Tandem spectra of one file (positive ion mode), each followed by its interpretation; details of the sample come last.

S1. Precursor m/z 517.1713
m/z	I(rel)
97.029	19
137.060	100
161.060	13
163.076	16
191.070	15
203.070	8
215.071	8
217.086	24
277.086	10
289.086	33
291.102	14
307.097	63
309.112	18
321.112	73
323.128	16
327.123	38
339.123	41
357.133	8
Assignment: The ion is C26H29O11+. Retention time: 323 s.
Fragment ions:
- 97.029 C5H5O2+
- 137.060 C8H9O2+
- 161.060 C10H9O2+
- 163.076 C10H11O2+
- 191.070 C11H11O3+
- 203.070 C12H11O3+
- 215.071 C13H11O3+
- 217.086 C13H13O3+
- 277.086 C18H13O3+
- 289.086 C19H13O3+
- 291.102 C19H15O3+
- 307.097 C19H15O4+
- 309.112 C19H17O4+
- 321.112 C20H17O4+
- 323.128 C20H19O4+
- 327.123 C19H19O5+
- 339.123 C20H19O5+
- 357.133 C20H21O6+

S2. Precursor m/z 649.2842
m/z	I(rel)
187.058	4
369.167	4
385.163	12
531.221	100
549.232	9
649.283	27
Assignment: C31H46NaO13+; most likely C31H46O13 as [M+Na]+. No structure assigned. Retention time: 323 s.
Fragment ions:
- 187.058 C6H12NaO5+
- 649.283 C31H46NaO13+ (precursor)

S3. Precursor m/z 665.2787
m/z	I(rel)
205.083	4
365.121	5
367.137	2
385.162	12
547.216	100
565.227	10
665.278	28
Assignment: C31H46NaO14+; most likely C31H46O14 as [M+Na]+. No structure assigned. Likely class: Prenol lipids. Retention time: 323 s.
Fragment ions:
- 365.121 C16H22NaO8+
- 385.162 C20H26NaO6+
- 665.278 C31H46NaO14+ (precursor)

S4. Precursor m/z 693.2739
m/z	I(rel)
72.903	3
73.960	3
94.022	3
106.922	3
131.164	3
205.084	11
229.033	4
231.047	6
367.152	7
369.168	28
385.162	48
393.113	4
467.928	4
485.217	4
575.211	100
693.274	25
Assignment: C32H46NaO15+; most likely C32H46O15 as [M+Na]+. No structure assigned. Retention time: 323 s.
Fragment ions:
- 205.084 C10H14NaO3+
- 229.033 C7H10NaO7+
- 231.047 C7H12NaO7+
- 367.152 C20H24NaO5+
- 369.168 C20H26NaO5+
- 385.162 C20H26NaO6+
- 693.274 C32H46NaO15+ (precursor)

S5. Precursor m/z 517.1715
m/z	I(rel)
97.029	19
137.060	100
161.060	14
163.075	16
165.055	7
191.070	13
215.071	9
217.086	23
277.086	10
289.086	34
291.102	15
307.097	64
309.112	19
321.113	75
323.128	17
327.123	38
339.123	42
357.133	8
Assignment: The ion is C26H29O11+. Retention time: 324 s.
Fragment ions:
- 97.029 C5H5O2+
- 137.060 C8H9O2+
- 161.060 C10H9O2+
- 163.075 C10H11O2+
- 165.055 C9H9O3+
- 191.070 C11H11O3+
- 215.071 C13H11O3+
- 217.086 C13H13O3+
- 277.086 C18H13O3+
- 289.086 C19H13O3+
- 291.102 C19H15O3+
- 307.097 C19H15O4+
- 309.112 C19H17O4+
- 321.113 C20H17O4+
- 323.128 C20H19O4+
- 327.123 C19H19O5+
- 339.123 C20H19O5+
- 357.133 C20H21O6+

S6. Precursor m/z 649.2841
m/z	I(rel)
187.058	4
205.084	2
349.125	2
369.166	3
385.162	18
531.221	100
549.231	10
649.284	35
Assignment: C31H46NaO13+; most likely C31H46O13 as [M+Na]+. No structure assigned. Retention time: 324 s.
Fragment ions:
- 187.058 C6H12NaO5+
- 385.162 C20H26NaO6+
- 649.284 C31H46NaO13+ (precursor)

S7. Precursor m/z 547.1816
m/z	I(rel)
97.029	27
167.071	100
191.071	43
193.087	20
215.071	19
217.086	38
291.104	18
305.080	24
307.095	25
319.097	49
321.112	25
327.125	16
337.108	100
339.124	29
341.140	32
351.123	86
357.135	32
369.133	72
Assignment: The ion is C27H31O12+. Retention time: 324 s.
Fragment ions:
- 97.029 C5H5O2+
- 167.071 C9H11O3+
- 191.071 C11H11O3+
- 193.087 C11H13O3+
- 215.071 C13H11O3+
- 217.086 C13H13O3+
- 305.080 C19H13O4+
- 319.097 C20H15O4+
- 321.112 C20H17O4+
- 337.108 C20H17O5+
- 339.124 C20H19O5+
- 341.140 C20H21O5+
- 351.123 C21H19O5+
- 357.135 C20H21O6+
- 369.133 C21H21O6+

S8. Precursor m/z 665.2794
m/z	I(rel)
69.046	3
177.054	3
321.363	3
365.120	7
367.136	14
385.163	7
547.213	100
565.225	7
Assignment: C31H46NaO14+; most likely C31H46O14 as [M+Na]+. No structure assigned. Retention time: 325 s.
Fragment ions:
- 365.120 C16H22NaO8+
- 367.136 C16H24NaO8+
- 385.163 C20H26NaO6+
- 547.213 C26H36NaO11+
- 565.225 C26H38NaO12+

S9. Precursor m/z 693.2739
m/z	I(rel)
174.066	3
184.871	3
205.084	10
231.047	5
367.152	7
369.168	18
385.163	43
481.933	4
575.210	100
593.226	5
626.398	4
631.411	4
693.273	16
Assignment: C32H46NaO15+; most likely C32H46O15 as [M+Na]+. No structure assigned. Retention time: 325 s.
Fragment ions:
- 205.084 C10H14NaO3+
- 231.047 C7H12NaO7+
- 367.152 C20H24NaO5+
- 369.168 C20H26NaO5+
- 385.163 C20H26NaO6+
- 593.226 C29H37O13+
- 693.273 C32H46NaO15+ (precursor)

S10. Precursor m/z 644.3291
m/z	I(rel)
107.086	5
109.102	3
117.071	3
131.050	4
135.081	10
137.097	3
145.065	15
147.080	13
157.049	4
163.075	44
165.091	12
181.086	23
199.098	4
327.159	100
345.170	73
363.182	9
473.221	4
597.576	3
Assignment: C31H50NO13+; most likely C31H46O13 as [M+NH4]+. No structure assigned. Retention time: 325 s.
Fragment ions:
- 107.086 C8H11+
- 135.081 C9H11O+
- 145.065 C10H9O+
- 147.080 C10H11O+
- 163.075 C10H11O2+
- 165.091 C10H13O2+
- 181.086 C10H13O3+
- 327.159 C20H23O4+
- 345.170 C20H25O5+
- 363.182 C20H27O6+

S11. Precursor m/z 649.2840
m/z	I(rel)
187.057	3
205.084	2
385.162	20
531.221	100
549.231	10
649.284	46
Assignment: C31H46NaO13+; most likely C31H46O13 as [M+Na]+. No structure assigned. Retention time: 325 s.
Fragment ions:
- 385.162 C20H26NaO6+
- 649.284 C31H46NaO13+ (precursor)

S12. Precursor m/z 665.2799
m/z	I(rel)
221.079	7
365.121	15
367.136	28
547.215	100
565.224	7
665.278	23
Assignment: C31H46NaO14+; most likely C31H46O14 as [M+Na]+. No structure assigned. Retention time: 326 s.
Fragment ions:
- 221.079 C10H14NaO4+
- 365.121 C16H22NaO8+
- 367.136 C16H24NaO8+
- 565.224 C26H38NaO12+
- 665.278 C31H46NaO14+ (precursor)

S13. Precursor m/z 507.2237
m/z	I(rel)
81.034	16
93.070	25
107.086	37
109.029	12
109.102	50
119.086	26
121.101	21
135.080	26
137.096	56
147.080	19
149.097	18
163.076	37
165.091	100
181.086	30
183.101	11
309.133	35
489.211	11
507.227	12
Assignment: The ion is C26H35O10+. Retention time: 326 s.
Fragment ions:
- 81.034 C5H5O+
- 93.070 C7H9+
- 107.086 C8H11+
- 109.029 C6H5O2+
- 109.102 C8H13+
- 119.086 C9H11+
- 121.101 C9H13+
- 135.080 C9H11O+
- 137.096 C9H13O+
- 147.080 C10H11O+
- 149.097 C10H13O+
- 163.076 C10H11O2+
- 165.091 C10H13O2+
- 181.086 C10H13O3+
- 183.101 C10H15O3+
- 309.133 C16H21O6+
- 489.211 C26H33O9+ (H2O lost)
- 507.227 C26H35O10+ (precursor)

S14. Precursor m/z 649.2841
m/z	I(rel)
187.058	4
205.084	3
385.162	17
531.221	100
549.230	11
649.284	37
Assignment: C31H46NaO13+; most likely C31H46O13 as [M+Na]+. No structure assigned. Retention time: 326 s.
Fragment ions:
- 385.162 C20H26NaO6+
- 549.230 C26H38NaO11+
- 649.284 C31H46NaO13+ (precursor)

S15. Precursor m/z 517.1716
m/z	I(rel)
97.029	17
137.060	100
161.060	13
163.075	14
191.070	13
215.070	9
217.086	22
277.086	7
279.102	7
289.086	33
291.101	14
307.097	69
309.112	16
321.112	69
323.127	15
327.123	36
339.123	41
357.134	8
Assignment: The ion is C26H29O11+. Retention time: 327 s.
Fragment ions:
- 97.029 C5H5O2+
- 137.060 C8H9O2+
- 161.060 C10H9O2+
- 163.075 C10H11O2+
- 191.070 C11H11O3+
- 215.070 C13H11O3+
- 217.086 C13H13O3+
- 277.086 C18H13O3+
- 279.102 C18H15O3+
- 289.086 C19H13O3+
- 291.101 C19H15O3+
- 307.097 C19H15O4+
- 309.112 C19H17O4+
- 321.112 C20H17O4+
- 323.127 C20H19O4+
- 327.123 C19H19O5+
- 339.123 C20H19O5+
- 357.134 C20H21O6+

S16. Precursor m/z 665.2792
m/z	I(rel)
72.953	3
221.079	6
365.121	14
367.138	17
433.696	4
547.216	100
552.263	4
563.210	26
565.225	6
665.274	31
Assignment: C31H46NaO14+; most likely C31H46O14 as [M+Na]+. No structure assigned. Retention time: 327 s.
Fragment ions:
- 221.079 C10H14NaO4+
- 365.121 C16H22NaO8+
- 565.225 C26H38NaO12+
- 665.274 C31H46NaO14+ (precursor)

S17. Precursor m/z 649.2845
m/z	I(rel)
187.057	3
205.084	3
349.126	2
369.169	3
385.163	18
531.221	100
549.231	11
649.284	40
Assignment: C31H46NaO13+; most likely C31H46O13 as [M+Na]+. No structure assigned. Retention time: 328 s.
Fragment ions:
- 385.163 C20H26NaO6+
- 649.284 C31H46NaO13+ (precursor)

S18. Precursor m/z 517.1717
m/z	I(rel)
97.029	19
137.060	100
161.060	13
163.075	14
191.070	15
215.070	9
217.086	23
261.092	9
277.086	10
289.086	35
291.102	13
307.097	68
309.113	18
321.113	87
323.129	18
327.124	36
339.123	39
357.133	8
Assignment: The ion is C26H29O11+. Retention time: 328 s.
Fragment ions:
- 97.029 C5H5O2+
- 137.060 C8H9O2+
- 161.060 C10H9O2+
- 163.075 C10H11O2+
- 191.070 C11H11O3+
- 215.070 C13H11O3+
- 217.086 C13H13O3+
- 261.092 C18H13O2+
- 277.086 C18H13O3+
- 289.086 C19H13O3+
- 291.102 C19H15O3+
- 307.097 C19H15O4+
- 309.113 C19H17O4+
- 321.113 C20H17O4+
- 323.129 C20H19O4+
- 327.124 C19H19O5+
- 339.123 C20H19O5+
- 357.133 C20H21O6+

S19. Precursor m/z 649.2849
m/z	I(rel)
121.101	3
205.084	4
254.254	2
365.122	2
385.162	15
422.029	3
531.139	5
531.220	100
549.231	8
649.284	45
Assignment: C31H46NaO13+; most likely C31H46O13 as [M+Na]+. No structure assigned. Retention time: 329 s.
Fragment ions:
- 385.162 C20H26NaO6+
- 531.220 C26H36NaO10+
- 649.284 C31H46NaO13+ (precursor)

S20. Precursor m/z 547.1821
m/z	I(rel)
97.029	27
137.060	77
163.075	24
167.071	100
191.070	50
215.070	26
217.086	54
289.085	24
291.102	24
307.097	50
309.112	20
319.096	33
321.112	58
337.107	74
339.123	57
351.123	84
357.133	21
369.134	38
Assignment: The ion is C27H31O12+. Retention time: 329 s.
Fragment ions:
- 97.029 C5H5O2+
- 137.060 C8H9O2+
- 163.075 C10H11O2+
- 167.071 C9H11O3+
- 191.070 C11H11O3+
- 215.070 C13H11O3+
- 217.086 C13H13O3+
- 289.085 C19H13O3+
- 291.102 C19H15O3+
- 307.097 C19H15O4+
- 309.112 C19H17O4+
- 319.096 C20H15O4+
- 321.112 C20H17O4+
- 337.107 C20H17O5+
- 339.123 C20H19O5+
- 351.123 C21H19O5+
- 357.133 C20H21O6+
- 369.134 C21H21O6+

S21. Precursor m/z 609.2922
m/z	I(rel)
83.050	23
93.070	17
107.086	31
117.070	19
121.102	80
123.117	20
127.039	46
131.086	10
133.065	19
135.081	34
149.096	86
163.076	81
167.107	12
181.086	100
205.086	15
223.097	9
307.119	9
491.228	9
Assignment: The ion is C31H45O12+. Retention time: 330 s.
Fragment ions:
- 83.050 C5H7O+
- 93.070 C7H9+
- 107.086 C8H11+
- 117.070 C9H9+
- 121.102 C9H13+
- 123.117 C9H15+
- 127.039 C6H7O3+
- 131.086 C10H11+
- 133.065 C9H9O+
- 135.081 C9H11O+
- 149.096 C10H13O+
- 163.076 C10H11O2+
- 167.107 C10H15O2+
- 181.086 C10H13O3+
- 205.086 C12H13O3+
- 223.097 C12H15O4+
- 307.119 C16H19O6+
- 491.228 C26H35O9+

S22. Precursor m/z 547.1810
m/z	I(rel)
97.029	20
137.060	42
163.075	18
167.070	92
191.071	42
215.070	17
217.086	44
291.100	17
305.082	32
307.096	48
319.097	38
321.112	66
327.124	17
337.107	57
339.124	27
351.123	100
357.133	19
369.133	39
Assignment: The ion is C27H31O12+. Retention time: 331 s.
Fragment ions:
- 97.029 C5H5O2+
- 137.060 C8H9O2+
- 163.075 C10H11O2+
- 167.070 C9H11O3+
- 191.071 C11H11O3+
- 215.070 C13H11O3+
- 217.086 C13H13O3+
- 305.082 C19H13O4+
- 307.096 C19H15O4+
- 319.097 C20H15O4+
- 321.112 C20H17O4+
- 327.124 C19H19O5+
- 337.107 C20H17O5+
- 339.124 C20H19O5+
- 351.123 C21H19O5+
- 357.133 C20H21O6+
- 369.133 C21H21O6+

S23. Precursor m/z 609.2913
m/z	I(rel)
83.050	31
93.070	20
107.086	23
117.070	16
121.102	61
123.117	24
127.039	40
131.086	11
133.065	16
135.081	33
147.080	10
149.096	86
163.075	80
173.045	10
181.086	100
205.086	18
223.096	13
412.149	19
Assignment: The ion is C31H45O12+. Retention time: 331 s.
Fragment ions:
- 83.050 C5H7O+
- 93.070 C7H9+
- 107.086 C8H11+
- 117.070 C9H9+
- 121.102 C9H13+
- 123.117 C9H15+
- 127.039 C6H7O3+
- 131.086 C10H11+
- 133.065 C9H9O+
- 135.081 C9H11O+
- 147.080 C10H11O+
- 149.096 C10H13O+
- 163.075 C10H11O2+
- 173.045 C7H9O5+
- 181.086 C10H13O3+
- 205.086 C12H13O3+
- 223.096 C12H15O4+

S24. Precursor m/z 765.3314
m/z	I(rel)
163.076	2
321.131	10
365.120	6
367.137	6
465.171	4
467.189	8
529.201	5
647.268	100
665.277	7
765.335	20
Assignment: Unassigned. Retention time: 333 s.

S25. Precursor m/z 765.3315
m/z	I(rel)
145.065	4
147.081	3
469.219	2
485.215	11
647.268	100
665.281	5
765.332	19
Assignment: No annotation. Retention time: 339 s.

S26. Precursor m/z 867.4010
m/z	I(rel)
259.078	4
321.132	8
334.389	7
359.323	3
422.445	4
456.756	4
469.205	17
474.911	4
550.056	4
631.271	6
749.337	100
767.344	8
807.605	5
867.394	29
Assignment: Not annotated. Retention time: 356 s.

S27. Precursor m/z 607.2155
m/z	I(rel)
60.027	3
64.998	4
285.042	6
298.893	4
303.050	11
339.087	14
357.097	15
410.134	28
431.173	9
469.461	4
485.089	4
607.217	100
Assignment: Not annotated. Retention time: 365 s.

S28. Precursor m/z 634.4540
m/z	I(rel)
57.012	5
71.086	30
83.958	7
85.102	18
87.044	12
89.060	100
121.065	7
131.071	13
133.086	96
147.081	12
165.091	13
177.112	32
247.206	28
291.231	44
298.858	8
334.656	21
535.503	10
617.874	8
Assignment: [M+NH4]+ of C33H60O10. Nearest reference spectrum Nonoxynol-9, CCCCCCCCCc1ccc(OCCOCCOCCOCCOCCOCCOCCOCCOCCO)cc1; the fit is partial, so an isomer is as likely. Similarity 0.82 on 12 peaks. Retention time: 387 s.
Fragment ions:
- 71.086 C5H11+
- 85.102 C6H13+
- 87.044 C4H7O2+
- 89.060 C4H9O2+
- 121.065 C8H9O+
- 131.071 C6H11O3+
- 133.086 C6H13O3+
- 147.081 C10H11O+
- 165.091 C10H13O2+
- 177.112 C8H17O4+
- 247.206 C17H27O+
- 291.231 C19H31O2+

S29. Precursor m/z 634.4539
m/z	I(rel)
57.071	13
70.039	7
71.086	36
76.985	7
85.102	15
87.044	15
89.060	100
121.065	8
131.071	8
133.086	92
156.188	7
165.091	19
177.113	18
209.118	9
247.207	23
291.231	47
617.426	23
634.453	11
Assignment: Nonoxynol-9, C33H60O10, [M+NH4]+, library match (level 2). SMILES CCCCCCCCCc1ccc(OCCOCCOCCOCCOCCOCCOCCOCCOCCO)cc1. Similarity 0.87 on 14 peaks. Retention time: 388 s.
Fragment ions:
- 57.071 C4H9+ (piece *CCCC)
- 71.086 C5H11+ (piece *CCCCC)
- 85.102 C6H13+ (piece *CCCCCC)
- 87.044 C4H7O2+
- 89.060 C4H9O2+ (piece *CCOCCO)
- 121.065 C8H9O+
- 133.086 C6H13O3+ (piece *CCOCCOCCO)
- 165.091 C10H13O2+
- 177.113 C8H17O4+ (piece *CCOCCOCCOCCO)
- 209.118 C12H17O3+
- 247.207 C17H27O+ (piece *CCOc1ccc(CCCCCCCCC)cc1)
- 291.231 C19H31O2+ (piece *CCOCCOc1ccc(CCCCCCCCC)cc1)
- 617.426 C33H61O10+ (NH3 lost)
- 634.453 C33H64NO10+ (precursor)

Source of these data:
Species: Penstemon hirsutus
MS platform: Orbitrap Fusion
Material: stem
Setting: botanical garden, adult live plants
Study: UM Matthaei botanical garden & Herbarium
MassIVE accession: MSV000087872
